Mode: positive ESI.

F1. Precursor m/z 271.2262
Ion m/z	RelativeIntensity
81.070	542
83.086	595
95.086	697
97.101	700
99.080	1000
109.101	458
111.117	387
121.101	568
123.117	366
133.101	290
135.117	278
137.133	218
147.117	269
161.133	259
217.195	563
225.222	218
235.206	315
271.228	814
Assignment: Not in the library, but it fragments like FA 18:2;O offset by -26.0157 = -C2H2. Formula C16H30O3, [M+H]+. The formula is firmer than the structure. Observed at 310 s.
Annotated peaks: 271.228 C16H31O3+ precursor; 235.206 C16H27O+ (loss of 2 H2O); 225.222 C15H29O+ (loss of CH2O2); 217.195 C16H25+ (loss of 3 H2O); 147.117 C11H15+ (loss of C5H16O3); 137.133 C10H17+ (loss of C6H14O3); 135.117 C10H15+ (loss of C6H16O3); 133.101 C10H13+ (loss of C6H18O3); 123.117 C9H15+ (loss of C7H16O3); 121.101 C9H13+ (loss of C7H18O3); 111.117 C8H15+ (loss of C8H16O3); 109.101 C8H13+ (loss of C8H18O3); 99.080 C6H11O+ (loss of C10H20O2); 97.101 C7H13+ (loss of C9H18O3); 95.086 C7H11+ (loss of C9H20O3); 83.086 C6H11+ (loss of C10H20O3); 81.070 C6H9+ (loss of C10H22O3)

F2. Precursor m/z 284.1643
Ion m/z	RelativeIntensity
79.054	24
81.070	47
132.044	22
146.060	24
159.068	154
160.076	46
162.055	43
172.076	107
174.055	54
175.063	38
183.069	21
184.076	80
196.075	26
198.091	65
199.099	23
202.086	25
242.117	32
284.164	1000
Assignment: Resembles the [M+H]+ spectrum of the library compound (CCCCCC=CCc1c(C)c(O)c2ccccc2[n+]1[O-], m/z 286.1802); the precursor differs by -H2. So [M+H]+ of C18H21NO2. Treat the relationship as a lead only. Observed at 237 s.
Annotated peaks: 284.164 C18H22NO2+ precursor; 202.086 C12H12NO2+ (loss of C6H10); 199.099 C13H13NO+•; 198.091 C13H12NO+ (loss of C5H10O); 196.075 C13H10NO+ (loss of C5H12O); 184.076 C12H10NO+ (loss of C6H12O); 183.069 C12H9NO+•; 175.063 C10H9NO2+•; 174.055 C10H8NO2+ (loss of C8H14); 172.076 C11H10NO+ (loss of C7H12O); 162.055 C9H8NO2+ (loss of C9H14); 160.076 C10H10NO+ (loss of C8H12O); 159.068 C10H9NO+•; 146.060 C9H8NO+ (loss of C9H14O); 132.044 C8H6NO+ (loss of C10H16O)

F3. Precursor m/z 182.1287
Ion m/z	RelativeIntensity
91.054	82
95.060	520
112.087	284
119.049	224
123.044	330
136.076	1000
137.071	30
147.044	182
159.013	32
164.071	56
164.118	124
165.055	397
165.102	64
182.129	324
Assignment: Composition C9H16N3O+; not identified further. Estimated probability 0.95. Observed at 29 s.
Annotated peaks: 182.129 C9H16N3O+ precursor; 165.102 C9H13N2O+ (loss of NH3); 164.118 C9H14N3+ (loss of H2O); 136.076 C8H10NO+ (loss of CH6N2); 112.087 C5H10N3+ (loss of C4H6O); 95.060 C5H7N2+ (loss of C4H9NO); 91.054 C7H7+ (loss of C2H9N3O)

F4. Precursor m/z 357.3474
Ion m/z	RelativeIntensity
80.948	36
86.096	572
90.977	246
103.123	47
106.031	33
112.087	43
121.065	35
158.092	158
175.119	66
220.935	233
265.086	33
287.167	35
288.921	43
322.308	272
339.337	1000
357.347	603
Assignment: C21H45N2O2+; most likely C21H44N2O2 as [M+H]+. No structure assigned. Estimated probability 0.92. Observed at 232 s.
Annotated peaks: 357.347 C21H45N2O2+ precursor; 339.337 C21H43N2O+ (loss of H2O); 103.123 C5H15N2+; 86.096 C5H12N+

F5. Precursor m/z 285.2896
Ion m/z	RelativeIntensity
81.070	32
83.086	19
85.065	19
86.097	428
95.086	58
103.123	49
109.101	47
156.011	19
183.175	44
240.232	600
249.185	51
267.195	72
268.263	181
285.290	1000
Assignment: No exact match. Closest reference: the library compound, CCCCCCCCCC(=O)NCCCCCN ([M+H]+ 257.2587), shifted by +28.0313 (+C2H4). That gives C17H36N2O ([M+H]+). Treat the relationship as a lead only. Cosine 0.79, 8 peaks. Observed at 240 s.
Annotated peaks: 285.290 C17H37N2O+ precursor; 268.263 C17H34NO+ (loss of NH3); 240.232 C15H30NO+ (loss of C2H7N); 183.175 C12H23O+ (loss of C5H14N2); 109.101 C8H13+ (loss of C9H24N2O); 103.123 C5H15N2+ (loss of C12H22O); 95.086 C7H11+ (loss of C10H26N2O); 86.097 C5H12N+ (loss of C12H25NO); 81.070 C6H9+

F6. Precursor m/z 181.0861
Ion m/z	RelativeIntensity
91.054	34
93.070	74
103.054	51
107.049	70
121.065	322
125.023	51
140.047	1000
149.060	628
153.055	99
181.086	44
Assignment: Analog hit: 4-Allyl-2,6-dimethoxyphenol | C=CCc1cc(OC)c(O)c(OC)c1 | [M+H]+ | delta -14.0157 | -CH2. That gives C10H12O3 ([M+H]+). Suggests one CH2 fewer (demethylated form or lower homolog). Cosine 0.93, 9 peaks. Observed at 119 s.
Annotated peaks: 181.086 C10H13O3+ precursor; 153.055 C8H9O3+ (loss of C2H4); 149.060 C9H9O2+ (loss of CH4O); 140.047 C7H8O3+•; 125.023 C6H5O3+ (loss of C4H8); 121.065 C8H9O+ (loss of C2H4O2); 107.049 C7H7O+ (loss of C3H6O2); 103.054 C8H7+ (loss of C2H6O3); 91.054 C7H7+ (loss of C3H6O3)

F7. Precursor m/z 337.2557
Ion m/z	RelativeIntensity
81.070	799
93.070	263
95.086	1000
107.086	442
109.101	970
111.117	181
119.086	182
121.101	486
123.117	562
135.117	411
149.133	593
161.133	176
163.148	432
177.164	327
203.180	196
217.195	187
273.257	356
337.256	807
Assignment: Formula only (level 4): ion C21H37OS+; adduct uncertain. Observed at 373 s.
Annotated peaks: 337.256 C21H37OS+ precursor; 273.257 C20H33+ (loss of CH4OS); 217.195 C16H25+ (loss of C5H12OS); 203.180 C15H23+ (loss of C6H14OS); 177.164 C13H21+ (loss of C8H16OS); 163.148 C12H19+ (loss of C9H18OS); 161.133 C12H17+ (loss of C9H20OS); 149.133 C11H17+ (loss of C10H20OS); 135.117 C10H15+; 123.117 C9H15+; 121.101 C9H13+; 119.086 C9H11+; 111.117 C8H15+; 109.101 C8H13+; 107.086 C8H11+; 95.086 C7H11+; 93.070 C7H9+; 81.070 C6H9+

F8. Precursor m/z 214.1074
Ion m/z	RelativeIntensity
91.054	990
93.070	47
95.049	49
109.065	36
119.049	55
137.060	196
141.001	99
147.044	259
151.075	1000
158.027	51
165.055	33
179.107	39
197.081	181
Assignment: Composition C10H16NO4+; not identified further. Estimated probability 1.00. Observed at 155 s.
Annotated peaks: 197.081 C10H13O4+ (loss of NH3); 151.075 C9H11O2+ (loss of CH5NO2); 147.044 C9H7O2+ (loss of CH9NO2); 137.060 C8H9O2+ (loss of C2H7NO2); 119.049 C8H7O+ (loss of C2H9NO3); 95.049 C6H7O+ (loss of C4H9NO3); 93.070 C7H9+ (loss of C3H7NO4); 91.054 C7H7+ (loss of C3H9NO4)

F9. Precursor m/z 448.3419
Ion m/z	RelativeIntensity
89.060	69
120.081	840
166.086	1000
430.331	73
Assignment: Composition C27H46NO4+; not identified further. Class: Carboxylic acids and derivatives. Estimated probability 1.00. Observed at 344 s.
Annotated peaks: 430.331 C27H44NO3+ (loss of H2O); 166.086 C9H12NO2+; 120.081 C8H10N+

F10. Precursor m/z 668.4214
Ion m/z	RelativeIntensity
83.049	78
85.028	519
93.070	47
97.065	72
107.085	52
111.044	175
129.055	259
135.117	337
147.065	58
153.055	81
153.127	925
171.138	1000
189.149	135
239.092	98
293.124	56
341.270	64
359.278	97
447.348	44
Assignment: C32H62NO13+; most likely C32H58O13 as [M+NH4]+. No structure assigned. Estimated probability 0.97. Observed at 309 s.
Annotated peaks: 359.278 C20H39O5+; 341.270 C20H37O4+; 293.124 C12H21O8+; 239.092 C12H15O5+; 189.149 C10H21O3+; 171.138 C10H19O2+; 153.127 C10H17O+; 153.055 C8H9O3+; 147.065 C6H11O4+; 135.117 C10H15+; 129.055 C6H9O3+; 111.044 C6H7O2+; 107.085 C8H11+; 97.065 C6H9O+; 93.070 C7H9+; 85.028 C4H5O2+; 83.049 C5H7O+
Ranked candidates for C32H58O13 [M+NH4]+: Rha-Rha-C10-C10, CCCCCCCC(CC(=O)O)OC(=O)CC(CCCCCCC)OC1OC(C)C(O)C(O)C1OC1OC(C)C(O)C(O)C1O (0.33); CCCCCCCC(CC(=O)O)OC(=O)CC(CCCCCCC)OC1OC(C)C(O)C(OC2OC(C)C(O)C(O)C2O)C1O (0.06); none of these (0.61)

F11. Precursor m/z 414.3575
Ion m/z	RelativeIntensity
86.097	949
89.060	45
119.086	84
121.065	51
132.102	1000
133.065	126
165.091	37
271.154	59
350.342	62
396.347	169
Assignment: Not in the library, but it fragments like 3-hydroxyhexadecanoyl leucine (CCCCCCCCCCCCCC(O)CC(=O)NC(CC(C)C)C(=O)O) offset by +28.0313 = +C2H4. Formula C24H47NO4, [M+H]+. Most simply C2H4 more (chain two carbons longer, or two methyls), position undetermined. The formula is firmer than the structure. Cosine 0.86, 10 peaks. Observed at 343 s.
Annotated peaks: 396.347 C24H46NO3+ (loss of H2O); 350.342 C23H44NO+ (loss of CH2O2 + H2O); 132.102 C6H14NO2+; 86.097 C5H12N+

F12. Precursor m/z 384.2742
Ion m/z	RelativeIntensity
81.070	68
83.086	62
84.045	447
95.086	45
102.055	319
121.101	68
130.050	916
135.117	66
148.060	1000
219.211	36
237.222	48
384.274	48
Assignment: FA 16:1 amide of glutamic acid, C21H37NO5, [M+H]+ (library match). Observed at 315 s.
Annotated peaks: 384.274 C21H38NO5+ precursor; 237.222 C16H29O+ (loss of C5H9NO4); 219.211 C16H27+ (loss of C5H11NO5); 148.060 C5H10NO4+; 135.117 C10H15+; 130.050 C5H8NO3+; 121.101 C9H13+; 102.055 C4H8NO2+; 95.086 C7H11+; 84.045 C4H6NO+; 83.086 C6H11+; 81.070 C6H9+

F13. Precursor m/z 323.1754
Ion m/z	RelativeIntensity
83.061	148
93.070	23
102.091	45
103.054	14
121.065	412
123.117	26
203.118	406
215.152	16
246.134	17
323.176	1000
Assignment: Composition C20H23N2O2+; not identified further. Estimated probability 1.00. Observed at 131 s.
Annotated peaks: 323.176 C20H23N2O2+ precursor; 203.118 C12H15N2O+ (loss of C8H8O); 123.117 C9H15+; 121.065 C8H9O+; 102.091 C5H12NO+; 93.070 C7H9+; 83.061 C4H7N2+
Ranked candidates for C20H23N2O2 [M]+: Cc1n(CCc2ccc(O)cc2)cc[n+]1CCc1ccc(O)cc1 (in silico) (0.13); none of these (0.87)

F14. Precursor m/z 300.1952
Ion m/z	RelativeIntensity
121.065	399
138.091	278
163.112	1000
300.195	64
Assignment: C19H26NO2+; most likely C19H25NO2 as [M+H]+. No structure assigned. Estimated probability 0.89. Observed at 182 s.
Annotated peaks: 300.195 C19H26NO2+ precursor; 163.112 C11H15O+ (loss of C8H11NO); 138.091 C8H12NO+ (loss of C11H14O); 121.065 C8H9O+ (loss of C11H17NO)

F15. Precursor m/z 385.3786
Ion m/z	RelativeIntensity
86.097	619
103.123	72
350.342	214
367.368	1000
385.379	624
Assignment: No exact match. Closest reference: 3-hydroxylauroyl cadaverine, CCCCCCCCCC(O)CC(=O)NCCCCCN ([M+H]+ 301.2850), shifted by +84.0939 (+C6H12). Likely C23H48N2O2, observed as [M+H]+. Reads as C6H12 more (longer chain). The link is tentative. Observed at 262 s.
Annotated peaks: 385.379 C23H49N2O2+ precursor; 367.368 C23H47N2O+ (loss of H2O); 350.342 C23H44NO+ (loss of H2O + NH3); 103.123 C5H15N2+; 86.097 C5H12N+

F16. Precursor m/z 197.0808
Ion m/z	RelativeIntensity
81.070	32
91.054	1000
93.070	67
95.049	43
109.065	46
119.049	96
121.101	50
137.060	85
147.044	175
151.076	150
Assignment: Composition C10H13O4+; not identified further. Estimated probability 1.00. Observed at 155 s.
Annotated peaks: 151.076 C9H11O2+ (loss of CH2O2); 147.044 C9H7O2+ (loss of CH6O2); 137.060 C8H9O2+ (loss of C2H4O2); 119.049 C8H7O+ (loss of C2H6O3); 109.065 C7H9O+ (loss of C3H4O3); 95.049 C6H7O+ (loss of C4H6O3); 93.070 C7H9+ (loss of C3H4O4); 91.054 C7H7+ (loss of C3H6O4)

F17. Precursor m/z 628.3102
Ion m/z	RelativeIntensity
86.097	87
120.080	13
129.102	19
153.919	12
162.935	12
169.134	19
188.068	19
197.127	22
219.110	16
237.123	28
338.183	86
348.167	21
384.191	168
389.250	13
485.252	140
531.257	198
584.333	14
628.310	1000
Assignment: C33H43N5NaO6+; most likely C33H43N5O6 as [M+Na]+. No structure assigned. Estimated probability 0.96. Observed at 173 s.
Annotated peaks: 628.310 C33H43N5NaO6+ precursor; 531.257 C28H36N4NaO5+ (loss of C5H7NO); 485.252 C27H34N4NaO3+ (loss of C6H9NO3); 348.167 C16H22N5O4+; 338.183 C15H24N5O4+; 237.123 C12H17N2O3+; 219.110 C10H16N2NaO2+; 197.127 C8H15N5O+•; 188.068 C9H11NNaO2+; 169.134 C9H17N2O+; 129.102 C6H13N2O+; 120.080 C8H10N+; 86.097 C5H12N+
Ranked candidates for C33H43N5O6 [M+Na]+: CC(C)C(N)C(=O)N1CCCC1C(=O)NC(Cc1ccccc1)C(=O)NC(Cc1ccccc1)C(=O)N1CCCC1C(=O)O (in silico) (0.15); CC=C(NC(=O)C(N)C(C)CC)C(=O)NC(Cc1ccccc1)C(=O)NC(Cc1ccccc1)C(=O)N1CCCC1C(=O)O (in silico) (0.03); none of these (0.82)

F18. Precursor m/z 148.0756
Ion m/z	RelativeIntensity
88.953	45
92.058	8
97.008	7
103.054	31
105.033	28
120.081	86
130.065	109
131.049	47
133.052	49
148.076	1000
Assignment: [M+H]+ of 3-methyl-2-oxindole (C9H9NO); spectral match. CC1C(=O)Nc2ccccc21 The isomer Cc1c(O)[nH]c2ccccc12 fits about as well. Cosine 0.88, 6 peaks. Observed at 152 s.
Annotated peaks: 148.076 C9H10NO+ precursor; 133.052 C8H7NO+•; 131.049 C9H7O+ (loss of NH3); 130.065 C9H8N+ (loss of H2O); 120.081 C8H10N+ (loss of CO); 105.033 C7H5O+ (loss of C2H5N); 103.054 C8H7+ (loss of CH3NO)

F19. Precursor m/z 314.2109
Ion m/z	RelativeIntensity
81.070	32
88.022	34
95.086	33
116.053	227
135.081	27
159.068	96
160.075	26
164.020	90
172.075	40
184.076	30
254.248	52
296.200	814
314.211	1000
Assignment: Tentative composition C20H28NO2+. Estimated probability 0.90. Observed at 245 s.
Annotated peaks: 314.211 C20H28NO2+ precursor; 296.200 C20H26NO+ (loss of H2O); 172.075 C11H10NO+ (loss of C9H18O); 159.068 C10H9NO+•; 95.086 C7H11+

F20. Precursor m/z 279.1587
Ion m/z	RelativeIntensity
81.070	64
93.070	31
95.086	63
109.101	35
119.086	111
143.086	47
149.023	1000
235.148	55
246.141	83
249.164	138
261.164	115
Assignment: C16H22O4, [M+H]+: Dibutyl phthalate or an isomer (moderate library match). CCCCOC(=O)c1ccccc1C(=O)OCCCC. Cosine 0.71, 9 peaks. Observed at 333 s.
Annotated peaks: 149.023 C8H5O3+ (loss of C8H18O); 119.086 C9H11+ (loss of C7H12O4); 109.101 C8H13+ (loss of C8H10O4); 95.086 C7H11+ (loss of C9H12O4); 93.070 C7H9+ (loss of C9H14O4); 81.070 C6H9+ (loss of C10H14O4)

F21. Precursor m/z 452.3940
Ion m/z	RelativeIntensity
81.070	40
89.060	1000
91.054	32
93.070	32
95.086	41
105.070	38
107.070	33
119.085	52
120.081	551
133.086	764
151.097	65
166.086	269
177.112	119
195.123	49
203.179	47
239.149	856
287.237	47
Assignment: Composition C24H54NO6+; not identified further. Class: Organooxygen compounds. Estimated probability 0.99. Observed at 382 s.
Annotated peaks: 239.149 C10H23O6+; 203.179 C15H23+; 195.123 C8H19O5+; 151.097 C6H15O4+; 119.085 C9H11+; 95.086 C7H11+; 81.070 C6H9+

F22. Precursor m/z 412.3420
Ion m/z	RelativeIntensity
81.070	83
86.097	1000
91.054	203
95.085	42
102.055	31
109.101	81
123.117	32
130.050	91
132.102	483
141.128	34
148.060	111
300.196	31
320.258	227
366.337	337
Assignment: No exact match. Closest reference: 3-hydroxyhexadecanoyl leucine, CCCCCCCCCCCCCC(O)CC(=O)NC(CC(C)C)C(=O)O ([M+H]+ 386.3265), shifted by +26.0157 (+C2H2). Formula C24H45NO4, [M+H]+. The formula is firmer than the structure. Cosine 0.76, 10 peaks. Observed at 353 s.
Annotated peaks: 366.337 C23H44NO2+ (loss of CH2O2); 132.102 C6H14NO2+; 123.117 C9H15+; 109.101 C8H13+; 95.085 C7H11+; 86.097 C5H12N+; 81.070 C6H9+

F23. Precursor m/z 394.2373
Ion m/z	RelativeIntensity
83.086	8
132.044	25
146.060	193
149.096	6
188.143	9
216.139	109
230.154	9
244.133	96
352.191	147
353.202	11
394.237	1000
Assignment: C25H32NO3+; most likely C25H31NO3 as [M+H]+. No structure assigned. Estimated probability 0.87. Observed at 276 s.
Annotated peaks: 394.237 C25H32NO3+ precursor; 352.191 C22H26NO3+ (loss of C3H6); 244.133 C15H18NO2+ (loss of C10H14O); 230.154 C15H20NO+ (loss of C10H12O2); 216.139 C14H18NO+ (loss of C11H14O2); 188.143 C13H18N+; 146.060 C9H8NO+; 132.044 C8H6NO+; 83.086 C6H11+

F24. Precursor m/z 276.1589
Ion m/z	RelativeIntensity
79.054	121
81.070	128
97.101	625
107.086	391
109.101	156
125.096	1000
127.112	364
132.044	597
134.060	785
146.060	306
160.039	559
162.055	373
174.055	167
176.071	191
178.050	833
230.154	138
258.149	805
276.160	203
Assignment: C16H22NO3+; most likely C16H21NO3 as [M+H]+. No structure assigned. Estimated probability 0.79. Observed at 249 s.
Annotated peaks: 276.160 C16H22NO3+ precursor; 258.149 C16H20NO2+ (loss of H2O); 230.154 C15H20NO+ (loss of CH2O2); 178.050 C9H8NO3+ (loss of C7H14); 176.071 C10H10NO2+ (loss of C6H12O); 174.055 C10H8NO2+ (loss of C6H14O); 162.055 C9H8NO2+ (loss of C7H14O); 160.039 C9H6NO2+ (loss of C7H16O); 146.060 C9H8NO+ (loss of C7H14O2); 134.060 C8H8NO+ (loss of C8H14O2); 132.044 C8H6NO+ (loss of C8H16O2); 127.112 C8H15O+ (loss of C8H7NO2); 125.096 C8H13O+ (loss of C8H9NO2); 109.101 C8H13+ (loss of C8H9NO3); 107.086 C8H11+ (loss of C8H11NO3); 97.101 C7H13+ (loss of C9H9NO3); 81.070 C6H9+ (loss of C10H13NO3); 79.054 C6H7+ (loss of C10H15NO3)
Ranked candidates for C16H21NO3 [M+H]+: 3-Heptyl-3-hydroxy-2,4(1H,3H)-quinoline-dione, CCCCCCCC1(O)C(=O)c2ccccc2N=C1O (0.28); none of these (0.72)

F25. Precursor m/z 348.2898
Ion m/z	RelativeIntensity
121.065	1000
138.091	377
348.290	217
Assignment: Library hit: CCCCCCCCCCCCCC(=O)NCCc1ccc(O)cc1; C22H37NO2; [M+H]+. Chain isomers are possible. Observed at 353 s.
Annotated peaks: 348.290 C22H38NO2+ precursor; 138.091 C8H12NO+; 121.065 C8H9O+

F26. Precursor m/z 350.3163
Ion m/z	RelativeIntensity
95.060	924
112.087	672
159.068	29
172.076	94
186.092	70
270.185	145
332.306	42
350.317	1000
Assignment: C21H40N3O+; most likely C21H39N3O as [M+H]+. No structure assigned. Estimated probability 0.98. Observed at 302 s.
Annotated peaks: 350.317 C21H40N3O+ precursor; 332.306 C21H38N3+ (loss of H2O); 112.087 C5H10N3+; 95.060 C5H7N2+

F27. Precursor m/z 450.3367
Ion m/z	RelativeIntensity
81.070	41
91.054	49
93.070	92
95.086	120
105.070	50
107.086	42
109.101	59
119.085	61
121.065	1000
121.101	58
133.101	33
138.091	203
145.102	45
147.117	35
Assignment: Composition C30H44NO2+; not identified further. Estimated probability 1.00. Observed at 377 s.
Annotated peaks: 145.102 C11H13+; 138.091 C8H12NO+; 121.101 C9H13+; 121.065 C8H9O+; 119.085 C9H11+; 109.101 C8H13+; 107.086 C8H11+; 105.070 C8H9+; 95.086 C7H11+; 93.070 C7H9+; 91.054 C7H7+; 81.070 C6H9+

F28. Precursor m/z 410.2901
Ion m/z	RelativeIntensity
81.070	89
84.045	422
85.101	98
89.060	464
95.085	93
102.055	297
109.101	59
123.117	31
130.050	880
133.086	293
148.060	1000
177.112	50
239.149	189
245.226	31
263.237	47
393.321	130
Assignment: C23H40NO5+; most likely C23H39NO5 as [M+H]+. No structure assigned. Estimated probability 0.98. Observed at 327 s.
Annotated peaks: 263.237 C18H31O+ (loss of C5H9NO4); 148.060 C5H10NO4+; 130.050 C5H8NO3+; 109.101 C8H13+; 102.055 C4H8NO2+; 95.085 C7H11+; 85.101 C6H13+; 84.045 C4H6NO+; 81.070 C6H9+

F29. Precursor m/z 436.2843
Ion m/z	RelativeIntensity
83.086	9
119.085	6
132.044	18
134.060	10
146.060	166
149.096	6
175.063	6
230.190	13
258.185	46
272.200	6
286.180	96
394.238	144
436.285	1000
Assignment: Composition C28H38NO3+; not identified further. Estimated probability 0.99. Observed at 322 s.
Annotated peaks: 436.285 C28H38NO3+ precursor; 394.238 C25H32NO3+ (loss of C3H6); 286.180 C18H24NO2+ (loss of C10H14O); 258.185 C17H24NO+ (loss of C11H14O2); 230.190 C16H24N+; 146.060 C9H8NO+; 134.060 C8H8NO+; 132.044 C8H6NO+; 83.086 C6H11+

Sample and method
Source: Homo sapiens
Acquired on: Q Exactive
Method: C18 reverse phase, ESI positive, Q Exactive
Extract: methanol-water (1:1)
Clinical group: no disease reported
Material: tooth powder
Title: phase2 1000 teeth
Tags: Teeth, Stains
Repository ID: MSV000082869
